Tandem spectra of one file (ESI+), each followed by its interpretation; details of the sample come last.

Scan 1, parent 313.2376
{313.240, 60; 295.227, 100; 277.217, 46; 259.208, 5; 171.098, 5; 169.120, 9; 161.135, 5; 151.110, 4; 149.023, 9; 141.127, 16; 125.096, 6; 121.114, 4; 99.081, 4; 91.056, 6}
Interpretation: Composition C18H33O4+; not identified further. Confidence 1.00. Elutes at 0.5 min.
Fragment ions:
  313.240 C18H33O4+ (precursor)
  295.227 C18H31O3+ (H2O lost)
  277.217 C18H29O2+ (2 H2O lost)
  141.127 C9H17O+ (C9H16O3 lost)
  125.096 C8H13O+ (C10H20O3 lost)
  99.081 C6H11O+

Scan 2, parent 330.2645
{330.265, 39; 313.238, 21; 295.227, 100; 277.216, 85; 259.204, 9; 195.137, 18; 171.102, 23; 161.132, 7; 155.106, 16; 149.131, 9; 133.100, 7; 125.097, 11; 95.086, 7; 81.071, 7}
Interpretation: Composition C18H36NO4+; not identified further. Confidence 1.00. Elutes at 0.5 min.
Fragment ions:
  330.265 C18H36NO4+ (precursor)
  313.238 C18H33O4+ (NH3 lost)
  295.227 C18H31O3+ (H2O + NH3 lost)
  277.216 C18H29O2+ (2 H2O + NH3 lost)
  171.102 C9H15O3+ (C9H21NO lost)
  161.132 C12H17+ (C6H19NO4 lost)
  125.097 C8H13O+
  95.086 C7H11+

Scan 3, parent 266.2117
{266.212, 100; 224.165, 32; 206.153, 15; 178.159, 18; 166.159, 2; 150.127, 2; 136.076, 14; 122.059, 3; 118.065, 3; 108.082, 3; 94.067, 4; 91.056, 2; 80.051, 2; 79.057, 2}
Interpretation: Composition C16H28NO2+; not identified further. Confidence 0.94. Elutes at 0.8 min.
Fragment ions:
  266.212 C16H28NO2+ (precursor)
  224.165 C13H22NO2+ (C3H6 lost)
  178.159 C12H20N+ (C4H8O2 lost)
  166.159 C11H20N+ (C5H8O2 lost)
  136.076 C8H10NO+ (C8H18O lost)
  118.065 C8H8N+ (C8H20O2 lost)
  108.082 C7H10N+ (C9H18O2 lost)

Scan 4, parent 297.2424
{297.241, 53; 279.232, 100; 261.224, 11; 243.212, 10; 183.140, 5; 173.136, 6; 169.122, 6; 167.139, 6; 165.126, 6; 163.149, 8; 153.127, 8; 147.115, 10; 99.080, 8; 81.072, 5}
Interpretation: C18H33O3+; most likely C18H32O3 as [M+H]+. No structure assigned. Confidence 0.94. Elutes at 0.8 min.
Fragment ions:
  297.241 C18H33O3+ (precursor)
  279.232 C18H31O2+ (H2O lost)
  243.212 C18H27+ (3 H2O lost)
  169.122 C10H17O2+ (C8H16O lost)
  163.149 C12H19+ (C6H14O3 lost)
  153.127 C10H17O+ (C8H16O2 lost)
  99.080 C6H11O+ (C12H22O2 lost)

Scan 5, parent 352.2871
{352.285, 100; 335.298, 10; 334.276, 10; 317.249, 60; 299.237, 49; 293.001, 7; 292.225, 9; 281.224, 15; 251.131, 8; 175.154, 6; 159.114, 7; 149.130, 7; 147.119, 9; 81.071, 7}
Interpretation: Composition C21H38NO3+; not identified further. Likely class: Steroids and steroid derivatives. Confidence 0.99. Elutes at 0.9 min.
Fragment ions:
  352.285 C21H38NO3+ (precursor)
  334.276 C21H36NO2+ (H2O lost)
  317.249 C21H33O2+ (H2O + NH3 lost)
  299.237 C21H31O+ (2 H2O + NH3 lost)
Structure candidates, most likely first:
  CC(=O)C1(O)CCC2C3CCC4CC(O)CCC4(C)C3CCC21C as [M+NH4]+, p=0.14
  5alpha-pregnan-3alpha,11beta-diol-20-one, CC(=O)C1CCC2C3CCC4CC(O)CCC4(C)C3C(O)CC12C as [M+NH4]+, p=0.08
  CC(O)C1CCC2(N)C3CCC4CC(O)CCC4(C)C3CC(O)C12C as [M+H]+, p=0.05
  other, p=0.73

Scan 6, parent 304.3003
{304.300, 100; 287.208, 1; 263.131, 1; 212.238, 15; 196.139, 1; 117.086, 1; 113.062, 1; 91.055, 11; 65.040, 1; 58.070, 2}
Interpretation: [M]+ of C21H38N: Benzododecinium, CCCCCCCCCCCC[N+](C)(C)Cc1ccccc1, or an isomer much like it. Likely class: Benzene and substituted derivatives. Confidence 0.93. Elutes at 0.9 min.
Fragment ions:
  304.300 C21H38N+ (precursor)
  212.238 C14H30N+ (C7H8 lost)
  91.055 C7H7+
Structure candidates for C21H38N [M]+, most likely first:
  Benzododecinium, CCCCCCCCCCCC[N+](C)(C)Cc1ccccc1, p=0.93
  other, p=0.07

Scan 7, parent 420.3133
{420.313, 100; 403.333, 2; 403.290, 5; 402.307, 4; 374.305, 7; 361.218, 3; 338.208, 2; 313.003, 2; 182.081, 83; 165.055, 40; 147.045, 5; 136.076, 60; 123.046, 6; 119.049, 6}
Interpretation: Tyr-C16:0, C25H41NO4, [M+H]+, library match (level 2). SMILES CCCCCCCCCCCCCCCC(=O)NC(Cc1ccc(O)cc1)C(=O)O Chain, branch and double-bond positions are not determined. Elutes at 1.1 min.
Fragment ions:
  420.313 C25H42NO4+ (precursor)
  182.081 C9H12NO3+
  165.055 C9H9O3+
  147.045 C9H7O2+
  136.076 C8H10NO+
  119.049 C8H7O+

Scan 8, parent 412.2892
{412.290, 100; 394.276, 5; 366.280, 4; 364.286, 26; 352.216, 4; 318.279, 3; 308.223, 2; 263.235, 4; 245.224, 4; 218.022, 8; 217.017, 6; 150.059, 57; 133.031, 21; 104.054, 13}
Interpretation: C23H42NO3S+; most likely C23H41NO3S as [M+H]+. No structure assigned. Confidence 0.96. Elutes at 1.2 min.
Fragment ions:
  412.290 C23H42NO3S+ (precursor)
  364.286 C22H38NO3+ (CH4S lost)
  318.279 C21H36NO+ (C2H6O2S lost)
  308.223 C18H30NO3+ (C5H12S lost)
  150.059 C5H12NO2S+
  133.031 C5H9O2S+
  104.054 C4H10NS+

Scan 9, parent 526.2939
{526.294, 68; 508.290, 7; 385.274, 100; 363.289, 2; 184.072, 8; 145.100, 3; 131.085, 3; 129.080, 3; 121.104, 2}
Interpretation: Composition C27H45NO7P+; not identified further. Likely class: Glycerophospholipids. Confidence 1.00. Elutes at 1.2 min.
Fragment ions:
  526.294 C27H45NO7P+ (precursor)
  385.274 C25H37O3+ (C2H8NO4P lost)

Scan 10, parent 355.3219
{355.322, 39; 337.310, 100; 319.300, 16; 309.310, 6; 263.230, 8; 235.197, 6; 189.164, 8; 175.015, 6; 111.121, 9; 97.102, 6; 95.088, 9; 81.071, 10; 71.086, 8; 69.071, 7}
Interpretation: Composition C22H43O3+; not identified further. Confidence 0.99. Elutes at 1.3 min.
Fragment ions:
  355.322 C22H43O3+ (precursor)
  337.310 C22H41O2+ (H2O lost)
  319.300 C22H39O+ (2 H2O lost)
  189.164 C14H21+ (C8H22O3 lost)
  97.102 C7H13+
  81.071 C6H9+
  71.086 C5H11+

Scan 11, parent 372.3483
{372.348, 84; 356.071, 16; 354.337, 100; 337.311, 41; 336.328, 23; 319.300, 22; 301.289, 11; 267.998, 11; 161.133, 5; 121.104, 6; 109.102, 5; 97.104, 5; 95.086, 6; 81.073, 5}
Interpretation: Composition C22H46NO3+; not identified further. Confidence 0.98. Elutes at 1.4 min.
Fragment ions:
  372.348 C22H46NO3+ (precursor)
  354.337 C22H44NO2+ (H2O lost)
  337.311 C22H41O2+ (H2O + NH3 lost)
  336.328 C22H42NO+ (2 H2O lost)
  319.300 C22H39O+ (2 H2O + NH3 lost)
  301.289 C22H37+ (H9NO3 lost)
  161.133 C12H17+
  109.102 C8H13+
  95.086 C7H11+

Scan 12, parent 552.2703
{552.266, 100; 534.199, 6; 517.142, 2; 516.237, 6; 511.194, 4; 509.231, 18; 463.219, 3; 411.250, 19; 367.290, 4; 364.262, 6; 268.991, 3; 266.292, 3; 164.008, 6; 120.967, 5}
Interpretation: No annotation. Elutes at 1.5 min.

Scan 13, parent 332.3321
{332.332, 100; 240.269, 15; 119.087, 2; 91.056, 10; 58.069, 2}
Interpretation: [M]+ of C23H42N: Benzyl-dimethyl-tetradecylammonium, CCCCCCCCCCCCCC[N+](C)(C)Cc1ccccc1, or an isomer much like it. Likely class: Benzene and substituted derivatives. Confidence 0.97. Elutes at 1.5 min.
Fragment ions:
  332.332 C23H42N+ (precursor)
  240.269 C16H34N+ (C7H8 lost)
  119.087 C9H11+
Structure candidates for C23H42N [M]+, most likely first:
  Benzyl-dimethyl-tetradecylammonium, CCCCCCCCCCCCCC[N+](C)(C)Cc1ccccc1, p=0.97
  other, p=0.03

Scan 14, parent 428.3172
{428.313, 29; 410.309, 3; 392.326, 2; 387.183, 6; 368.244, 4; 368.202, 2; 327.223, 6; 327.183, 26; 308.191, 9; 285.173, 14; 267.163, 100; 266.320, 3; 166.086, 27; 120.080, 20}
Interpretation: C27H42NO3+; most likely C27H41NO3 as [M+H]+. No structure assigned. Likely class: Carboxylic acids and derivatives. Confidence 0.92. Elutes at 1.5 min.
Fragment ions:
  428.313 C27H42NO3+ (precursor)
  285.173 C18H23NO2+•
  267.163 C18H21NO+•
  166.086 C9H12NO2+

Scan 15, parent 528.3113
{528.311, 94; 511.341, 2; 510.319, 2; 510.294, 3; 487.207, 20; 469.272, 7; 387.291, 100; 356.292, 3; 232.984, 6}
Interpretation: Lipid: LPE 22:5 (C27H46NO7P, [M+H]+). Elutes at 1.6 min.
Fragment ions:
  528.311 C27H47NO7P+ (precursor)
  469.272 C25H42O6P+ (C2H5NO lost)
  387.291 C25H39O3+ (C2H8NO4P lost)
  232.984 C7H6O7P+

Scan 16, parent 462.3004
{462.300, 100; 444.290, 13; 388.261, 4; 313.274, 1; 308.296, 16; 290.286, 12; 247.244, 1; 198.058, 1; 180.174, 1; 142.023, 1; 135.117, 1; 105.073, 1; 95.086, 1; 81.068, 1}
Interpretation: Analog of LPE O-18:2; mass difference -2.0157, -H2. So [M+H]+ of C23H44NO6P. The scaffold is a hypothesis. Elutes at 1.7 min.
Fragment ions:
  462.300 C23H45NO6P+ (precursor)
  308.296 C20H38NO+ (C3H7O5P lost)
  290.286 C20H36N+ (C3H9O6P lost)
  135.117 C10H15+
  95.086 C7H11+

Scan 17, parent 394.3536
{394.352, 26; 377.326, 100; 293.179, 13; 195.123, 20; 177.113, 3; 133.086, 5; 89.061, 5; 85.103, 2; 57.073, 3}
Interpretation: C21H48NO5+; most likely C21H44O5 as [M+NH4]+. No structure assigned. Confidence 0.91. Elutes at 1.8 min.
Fragment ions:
  394.352 C21H48NO5+ (precursor)
  377.326 C21H45O5+ (NH3 lost)
  195.123 C8H19O5+ (C13H29N lost)
Structure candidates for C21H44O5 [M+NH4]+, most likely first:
  2-[2-[2-(2-tridecoxyethoxy)ethoxy]ethoxy]ethanol, CCCCCCCCCCCCCOCCOCCOCCOCCO, p=0.25
  2-[2-[2-[2-(11-methyldodecoxy)ethoxy]ethoxy]ethoxy]ethanol, CC(C)CCCCCCCCCCOCCOCCOCCOCCO, p=0.03
  other, p=0.72

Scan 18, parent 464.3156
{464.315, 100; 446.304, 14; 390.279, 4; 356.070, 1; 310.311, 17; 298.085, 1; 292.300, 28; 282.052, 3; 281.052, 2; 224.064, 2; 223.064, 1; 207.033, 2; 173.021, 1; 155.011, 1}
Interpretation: Lipid LPE O-18:2 (C23H46NO6P, [M+H]+); chains and positions are not fixed. Confidence 0.94. Elutes at 2.2 min.
Fragment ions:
  464.315 C23H47NO6P+ (precursor)
  446.304 C23H45NO5P+ (H2O lost)
  390.279 C20H41NO4P+ (C3H6O2 lost)
  310.311 C20H40NO+ (C3H7O5P lost)
  292.300 C20H38N+ (C3H9O6P lost)
  173.021 C3H10O6P+
  155.011 C3H8O5P+

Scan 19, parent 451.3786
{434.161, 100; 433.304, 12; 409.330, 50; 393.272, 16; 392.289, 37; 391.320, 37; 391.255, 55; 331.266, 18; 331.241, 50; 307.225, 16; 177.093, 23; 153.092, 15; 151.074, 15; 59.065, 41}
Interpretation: No confident match or formula. Elutes at 2.2 min.

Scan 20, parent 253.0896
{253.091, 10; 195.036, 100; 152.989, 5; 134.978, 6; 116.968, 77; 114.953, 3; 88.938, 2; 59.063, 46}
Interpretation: Not annotated. Elutes at 2.2 min.

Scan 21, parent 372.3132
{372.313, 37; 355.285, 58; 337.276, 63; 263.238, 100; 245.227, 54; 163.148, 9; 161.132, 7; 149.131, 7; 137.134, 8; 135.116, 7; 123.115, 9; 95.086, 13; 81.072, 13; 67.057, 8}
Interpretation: Lipid MG 18:2 (C21H38O4, [M+NH4]+); chains and positions are not fixed. Confidence 0.96. Elutes at 2.3 min.
Fragment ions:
  372.313 C21H42NO4+ (precursor)
  355.285 C21H39O4+ (NH3 lost)
  337.276 C21H37O3+ (H2O + NH3 lost)
  263.238 C18H31O+ (C3H11NO3 lost)
  245.227 C18H29+ (C3H13NO4 lost)
  163.148 C12H19+
  137.134 C10H17+
  135.116 C10H15+
  95.086 C7H11+

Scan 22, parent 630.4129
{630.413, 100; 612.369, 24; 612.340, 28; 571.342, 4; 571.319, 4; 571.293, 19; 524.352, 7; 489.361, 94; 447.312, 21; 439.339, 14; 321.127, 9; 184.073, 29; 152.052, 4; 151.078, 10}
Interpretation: Not annotated. Elutes at 2.3 min.

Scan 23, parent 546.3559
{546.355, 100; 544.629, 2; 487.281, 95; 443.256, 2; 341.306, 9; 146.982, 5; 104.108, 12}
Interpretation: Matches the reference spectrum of LPC 18:0: C26H54NO7P, ion [M+Na]+. Class: lysophosphatidylcholine. Elutes at 2.5 min.
Fragment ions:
  546.355 C26H54NNaO7P+ (precursor)
  487.281 C23H45NaO7P+ (C3H9N lost)
  443.256 C21H41NaO6P+ (C5H13NO lost)
  341.306 C21H41O3+
  146.982 C2H5NaO4P+
  104.108 C5H14NO+

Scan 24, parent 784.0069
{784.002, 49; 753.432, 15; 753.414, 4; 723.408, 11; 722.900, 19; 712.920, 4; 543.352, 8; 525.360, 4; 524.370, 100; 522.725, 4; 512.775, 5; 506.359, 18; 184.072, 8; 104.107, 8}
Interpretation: No confident match or formula. Elutes at 2.5 min.

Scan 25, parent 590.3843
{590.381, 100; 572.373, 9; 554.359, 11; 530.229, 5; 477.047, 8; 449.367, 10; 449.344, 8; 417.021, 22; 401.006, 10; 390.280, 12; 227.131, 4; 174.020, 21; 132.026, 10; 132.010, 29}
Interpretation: [M+H]+ of PE 25:2, C30H56NO8P (rule-based lipid annotation). Only the total of carbons and double bonds is known. Elutes at 2.6 min.
Fragment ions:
  590.381 C30H57NO8P+ (precursor)
  572.373 C30H55NO7P+ (H2O lost)
  390.280 C20H41NO4P+
  227.131 C15H17NO+•

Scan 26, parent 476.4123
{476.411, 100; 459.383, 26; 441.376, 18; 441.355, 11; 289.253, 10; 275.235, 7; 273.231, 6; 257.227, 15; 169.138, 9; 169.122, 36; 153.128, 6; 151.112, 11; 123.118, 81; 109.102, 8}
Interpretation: Composition C30H54NO3+; not identified further. Confidence 0.93. Elutes at 3.0 min.
Fragment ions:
  476.411 C30H54NO3+ (precursor)
  459.383 C30H51O3+ (NH3 lost)
  441.376 C30H49O2+ (H2O + NH3 lost)
  289.253 C20H33O+ (C10H21NO2 lost)
  257.227 C19H29+
  169.122 C10H17O2+
  153.128 C10H17O+
  151.112 C10H15O+
  123.118 C9H15+
  109.102 C8H13+

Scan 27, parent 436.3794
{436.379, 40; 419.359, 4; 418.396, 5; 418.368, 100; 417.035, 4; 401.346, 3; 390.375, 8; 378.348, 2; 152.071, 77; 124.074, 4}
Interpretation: Composition C27H50NO3+; not identified further. Confidence 0.99. Elutes at 3.1 min.
Fragment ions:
  436.379 C27H50NO3+ (precursor)
  418.368 C27H48NO2+ (H2O lost)
  390.375 C26H48NO+ (CH2O2 lost)
  152.071 C8H10NO2+

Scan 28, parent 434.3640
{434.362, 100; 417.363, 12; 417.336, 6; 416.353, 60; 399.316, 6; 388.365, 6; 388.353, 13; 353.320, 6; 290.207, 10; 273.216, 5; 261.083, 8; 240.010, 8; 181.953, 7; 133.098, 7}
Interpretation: Composition C27H48NO3+; not identified further. Confidence 0.98. Elutes at 3.2 min.
Fragment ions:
  434.362 C27H48NO3+ (precursor)
  417.363 C27H47NO2+•
  417.336 C27H45O3+ (NH3 lost)
  416.353 C27H46NO2+ (H2O lost)
  353.320 C26H41+ (CH7NO3 lost)
Structure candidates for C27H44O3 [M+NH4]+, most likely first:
  Tigogenin, CC1CCC2(OC1)OC1CC3C4CCC5CC(O)CCC5(C)C4CCC3(C)C1C2C, p=0.14
  other, p=0.86

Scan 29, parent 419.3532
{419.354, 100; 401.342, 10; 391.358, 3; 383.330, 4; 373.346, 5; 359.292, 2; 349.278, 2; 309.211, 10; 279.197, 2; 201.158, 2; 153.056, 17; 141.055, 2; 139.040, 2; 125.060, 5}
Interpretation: Composition C27H47O3+; not identified further. Confidence 0.91. Elutes at 3.2 min.
Fragment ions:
  419.354 C27H47O3+ (precursor)
  401.342 C27H45O2+ (H2O lost)
  391.358 C26H47O2+ (CO lost)
  383.330 C27H43O+ (2 H2O lost)
  373.346 C26H45O+ (CH2O2 lost)
  279.197 C17H27O3+ (C10H20 lost)
  153.056 C8H9O3+
  141.055 C7H9O3+
  139.040 C7H7O3+
  125.060 C7H9O2+

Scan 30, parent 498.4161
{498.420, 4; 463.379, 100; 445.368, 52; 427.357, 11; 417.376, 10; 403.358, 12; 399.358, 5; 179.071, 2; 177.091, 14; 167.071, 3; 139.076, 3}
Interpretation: C29H56NO5+; most likely C29H52O5 as [M+NH4]+. No structure assigned. Confidence 0.98. Elutes at 3.5 min.
Fragment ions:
  498.420 C29H56NO5+ (precursor)
  463.379 C29H51O4+ (H2O + NH3 lost)
  445.368 C29H49O3+ (2 H2O + NH3 lost)
  427.357 C29H47O2+ (H9NO3 lost)
  417.376 C28H49O2+ (CH7NO3 lost)
  403.358 C27H47O2+ (C2H9NO3 lost)
  177.091 C11H13O2+

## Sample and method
Species: Rattus norvegicus
Material: mammary gland fat pad
Method: QTOF positive mode
Dataset: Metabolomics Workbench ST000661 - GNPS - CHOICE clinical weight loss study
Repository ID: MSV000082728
